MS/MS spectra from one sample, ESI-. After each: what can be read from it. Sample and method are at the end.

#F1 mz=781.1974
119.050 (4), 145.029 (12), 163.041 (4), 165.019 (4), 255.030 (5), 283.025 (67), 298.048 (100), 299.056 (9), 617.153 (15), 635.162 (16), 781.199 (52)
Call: Likely formula C38H38O18 ([M-H]-, ion C38H37O18-). (p = 0.96). Energy setting: 27.5.

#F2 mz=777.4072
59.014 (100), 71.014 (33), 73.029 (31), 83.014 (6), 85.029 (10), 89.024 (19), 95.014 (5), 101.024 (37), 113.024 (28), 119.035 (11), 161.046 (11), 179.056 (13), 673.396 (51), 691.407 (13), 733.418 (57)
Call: Main product ions: 733.418 C40H61O12-, 673.396 C38H57O10-, 59.014 C2H3O2-. Likely formula C41H62O14 ([M-H]-, ion C41H61O14-). (p = 0.90). Energy setting: 27.5.

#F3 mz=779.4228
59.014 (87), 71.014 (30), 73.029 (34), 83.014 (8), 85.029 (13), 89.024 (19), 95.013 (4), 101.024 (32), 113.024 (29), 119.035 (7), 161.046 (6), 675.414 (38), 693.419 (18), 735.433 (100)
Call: Peaks explained: 735.433 C40H63O12-, 59.014 C2H3O2-. Likely formula C41H64O14 ([M-H]-, ion C41H63O14-). (p = 0.98). Energy setting: 27.5.

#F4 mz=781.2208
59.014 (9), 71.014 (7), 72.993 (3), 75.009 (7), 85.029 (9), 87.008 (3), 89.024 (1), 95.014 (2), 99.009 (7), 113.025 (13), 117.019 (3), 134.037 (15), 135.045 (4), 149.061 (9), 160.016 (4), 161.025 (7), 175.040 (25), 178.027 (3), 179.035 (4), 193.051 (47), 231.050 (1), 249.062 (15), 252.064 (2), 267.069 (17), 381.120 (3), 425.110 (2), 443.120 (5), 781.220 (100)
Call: Main product ions: 193.051 C10H9O4-, 175.040 C10H7O3-. Likely formula C35H42O20 ([M-H]-, ion C35H41O20-). (p = 0.95). Energy setting: 27.5.

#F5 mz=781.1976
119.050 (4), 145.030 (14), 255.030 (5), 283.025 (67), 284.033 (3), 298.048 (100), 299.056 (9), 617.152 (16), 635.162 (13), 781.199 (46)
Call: Peaks explained: 635.162 C29H31O16-, 617.152 C29H29O15-, 299.056 C16H11O6-, 145.030 C9H5O2-. Likely formula C38H38O18 ([M-H]-, ion C38H37O18-). Likely class: Flavonoids. (p = 0.96). Energy setting: 27.5.

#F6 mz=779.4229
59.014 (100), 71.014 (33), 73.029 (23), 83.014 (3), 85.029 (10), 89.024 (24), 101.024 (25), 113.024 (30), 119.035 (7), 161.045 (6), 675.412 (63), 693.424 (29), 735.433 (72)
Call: Fragment formulas: 735.433 C40H63O12-, 693.424 C38H61O11-, 675.412 C38H59O10-, 113.024 C5H5O3-, 71.014 C3H3O2-, 59.014 C2H3O2-. Likely formula C41H64O14 ([M-H]-, ion C41H63O14-). (p = 0.98). Energy setting: 27.5.

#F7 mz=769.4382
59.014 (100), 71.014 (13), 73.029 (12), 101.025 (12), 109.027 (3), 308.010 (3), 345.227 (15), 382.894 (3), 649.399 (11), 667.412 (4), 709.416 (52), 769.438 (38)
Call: Peaks explained: 709.416 C38H61O12-, 101.025 C4H5O3-, 71.014 C3H3O2-, 59.014 C2H3O2-. Composition C40H65O14-; not identified further. (p = 0.99). Energy setting: 27.5.

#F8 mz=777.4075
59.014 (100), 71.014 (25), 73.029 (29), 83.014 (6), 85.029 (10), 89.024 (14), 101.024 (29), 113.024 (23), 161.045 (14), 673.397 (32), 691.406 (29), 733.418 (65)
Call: Main product ions: 733.418 C40H61O12-, 691.406 C38H59O11-, 673.397 C38H57O10-, 101.024 C4H5O3-, 73.029 C3H5O2-, 59.014 C2H3O2-. Likely formula C41H62O14 ([M-H]-, ion C41H61O14-). (p = 0.90). Energy setting: 27.5.

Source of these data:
Source given for the study: Astragalus membranaceus
Mass spectrometer: Q Exactive
Dataset: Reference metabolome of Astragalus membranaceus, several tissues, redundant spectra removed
